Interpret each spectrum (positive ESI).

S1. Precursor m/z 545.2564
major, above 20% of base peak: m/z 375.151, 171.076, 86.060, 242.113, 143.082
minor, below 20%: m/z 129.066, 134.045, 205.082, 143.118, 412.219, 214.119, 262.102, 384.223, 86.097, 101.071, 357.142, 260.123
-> Ion C22H37N6O10+, likely [M+H]+ of C22H36N6O10; structure open. Class: Carboxylic acids and derivatives. Observed at 1.2 min.
Peaks: m/z 86.060 C4H8NO+; m/z 86.097 C5H12N+; m/z 129.066 C5H9N2O2+; m/z 134.045 C4H8NO4+; m/z 143.082 C6H11N2O2+; m/z 143.118 C7H15N2O+; m/z 171.076 C7H11N2O3+; m/z 205.082 C7H13N2O5+; m/z 214.119 C9H16N3O3+; m/z 242.113 C10H16N3O4+; m/z 375.151 C14H23N4O8+ (C8H14N2O2 lost)

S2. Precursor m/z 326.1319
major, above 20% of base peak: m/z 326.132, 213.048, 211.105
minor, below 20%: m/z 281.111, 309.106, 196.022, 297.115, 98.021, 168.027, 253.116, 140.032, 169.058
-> Ion C12H21N3NaO6+, likely [M+Na]+ of C12H21N3O6; structure open. Observed at 1.0 min.
Peaks: m/z 98.021 C2H5NNaO2+; m/z 140.032 C4H7NNaO3+ (C8H14N2O3 lost); m/z 168.027 C5H7NNaO4+ (C7H14N2O2 lost); m/z 196.022 C6H7NNaO5+ (C6H14N2O lost); m/z 211.105 C8H16N2NaO3+ (C4H5NO3 lost); m/z 213.048 C6H10N2NaO5+ (C6H11NO lost); m/z 253.116 C10H18N2NaO4+ (C2H3NO2 lost); m/z 281.111 C11H18N2NaO5+ (CH3NO lost); m/z 309.106 C12H18N2NaO6+ (NH3 lost); m/z 326.132 C12H21N3NaO6+ (precursor)

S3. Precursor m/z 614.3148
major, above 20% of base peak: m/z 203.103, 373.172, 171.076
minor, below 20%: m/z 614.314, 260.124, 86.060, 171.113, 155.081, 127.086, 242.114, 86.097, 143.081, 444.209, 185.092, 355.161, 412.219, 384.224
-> Ion C26H44N7O10+, likely [M+H]+ of C26H43N7O10; structure open. Class: Polypeptides. Observed at 1.0 min.
Peaks: m/z 86.060 C4H8NO+; m/z 86.097 C5H12N+; m/z 143.081 C6H11N2O2+; m/z 171.076 C7H11N2O3+; m/z 171.113 C8H15N2O2+; m/z 185.092 C8H13N2O3+; m/z 203.103 C8H15N2O4+; m/z 242.114 C10H16N3O4+; m/z 260.124 C10H18N3O5+; m/z 373.172 C15H25N4O7+; m/z 444.209 C18H30N5O8+ (C8H14N2O2 lost); m/z 614.314 C26H44N7O10+ (precursor)

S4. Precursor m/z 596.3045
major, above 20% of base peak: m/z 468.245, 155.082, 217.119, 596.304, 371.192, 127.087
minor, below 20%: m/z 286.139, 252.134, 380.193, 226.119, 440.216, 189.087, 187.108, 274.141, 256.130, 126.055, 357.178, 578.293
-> Ion C26H42N7O9+, likely [M+H]+ of C26H41N7O9; structure open. Class: Polypeptides. Observed at 1.0 min.
Structure candidates for C26H41N7O9 [M+H]+, most likely first: CC(N)C(=O)NCC(=O)N1CCCC1C(=O)N1CCCC1C(=O)NCC(=O)N1CCCC1C(=O)NC(C(=O)O)C(C)O (in silico), p=0.13; other, p=0.87
Peaks: m/z 126.055 C6H8NO2+; m/z 187.108 C8H15N2O3+; m/z 189.087 C7H13N2O4+; m/z 217.119 C9H17N2O4+; m/z 226.119 C10H16N3O3+; m/z 252.134 C12H18N3O3+; m/z 286.139 C12H20N3O5+; m/z 371.192 C16H27N4O6+; m/z 380.193 C17H26N5O5+; m/z 468.245 C21H34N5O7+ (C5H8N2O2 lost); m/z 578.293 C26H40N7O8+ (H2O lost); m/z 596.304 C26H42N7O9+ (precursor)

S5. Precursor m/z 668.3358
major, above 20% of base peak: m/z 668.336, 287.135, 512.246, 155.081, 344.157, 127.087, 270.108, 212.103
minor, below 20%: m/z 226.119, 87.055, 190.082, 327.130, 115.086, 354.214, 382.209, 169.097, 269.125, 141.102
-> Ion C28H46N9O10+, likely [M+H]+ of C28H45N9O10; structure open. Class: Peptidomimetics. Observed at 1.1 min.
Peaks: m/z 87.055 C3H7N2O+; m/z 115.086 C5H11N2O+; m/z 141.102 C7H13N2O+; m/z 169.097 C8H13N2O2+; m/z 190.082 C6H12N3O4+; m/z 212.103 C9H14N3O3+; m/z 226.119 C10H16N3O3+; m/z 270.108 C11H16N3O5+; m/z 512.246 C21H34N7O8+ (C7H12N2O2 lost); m/z 668.336 C28H46N9O10+ (precursor)

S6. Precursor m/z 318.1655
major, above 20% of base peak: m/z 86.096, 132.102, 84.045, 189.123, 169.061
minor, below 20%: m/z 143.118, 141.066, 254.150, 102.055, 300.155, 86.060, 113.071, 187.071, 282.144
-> Ion C13H24N3O6+, likely [M+H]+ of C13H23N3O6; structure open. Class: Carboxylic acids and derivatives. Observed at 1.2 min.
Structure candidates for C13H23N3O6 [M+H]+, most likely first: Glu-Gly-Leu, CC(C)CC(NC(=O)CNC(=O)C(N)CCC(=O)O)C(=O)O, p=0.16; Glu-Gly-Ile, CCC(C)C(NC(=O)CNC(=O)C(N)CCC(=O)O)C(=O)O, p=0.08; other, p=0.76
Peaks: m/z 84.045 C4H6NO+; m/z 86.060 C4H8NO+; m/z 86.096 C5H12N+; m/z 102.055 C4H8NO2+; m/z 132.102 C6H14NO2+ (C7H10N2O4 lost); m/z 141.066 C6H9N2O2+ (C7H15NO4 lost); m/z 143.118 C7H15N2O+ (C6H9NO5 lost); m/z 169.061 C7H9N2O3+ (C6H15NO3 lost); m/z 189.123 C8H17N2O3+ (C5H7NO3 lost); m/z 254.150 C12H20N3O3+ (CH2O2 + H2O lost); m/z 300.155 C13H22N3O5+ (H2O lost)

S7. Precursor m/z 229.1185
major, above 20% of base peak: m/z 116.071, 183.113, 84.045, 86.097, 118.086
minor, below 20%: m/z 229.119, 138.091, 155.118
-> Level 3: C10H16N2O4 | [M+H]+ | Pyroglutamylvaline or isomer | C(C)(C)C(NC(=O)C1CCC(=O)N1)C(=O)O. Belongs to Organic acids and derivatives / Carboxylic acids and derivatives. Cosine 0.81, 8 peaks. Observed at 1.0 min.
Peaks: m/z 84.045 C4H6NO+ (C6H11NO3 lost); m/z 86.097 C5H12N+ (C5H5NO4 lost); m/z 116.071 C5H10NO2+ (C5H7NO2 lost); m/z 118.086 C5H12NO2+ (C5H5NO2 lost); m/z 138.091 C8H12NO+ (C2H5NO3 lost); m/z 155.118 C8H15N2O+ (C2H2O3 lost); m/z 183.113 C9H15N2O2+ (CH2O2 lost); m/z 229.119 C10H17N2O4+ (precursor)

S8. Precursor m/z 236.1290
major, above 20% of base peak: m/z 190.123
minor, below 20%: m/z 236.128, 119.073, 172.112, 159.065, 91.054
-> Ion C13H18NO3+, likely [M+H]+ of C13H17NO3; structure open. Observed at 1.1 min.
Structure candidates for C13H17NO3 [M+H]+, most likely first: CC(=O)C(C)NC(Cc1ccccc1)C(=O)O (in silico), p=0.19; other, p=0.81
Peaks: m/z 119.073 C8H9N+•; m/z 172.112 C12H14N+ (CH2O2 + H2O lost); m/z 190.123 C12H16NO+ (CH2O2 lost); m/z 236.128 C13H18NO3+ (precursor)

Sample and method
Organism: Bacillus
Mass spectrometer: Q Exactive
Preparation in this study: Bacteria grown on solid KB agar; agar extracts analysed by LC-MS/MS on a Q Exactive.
Time: 48 h
Strain: FZB42
Project: Pseud Bac interaction
Keywords: Bacterial interactions
Accession: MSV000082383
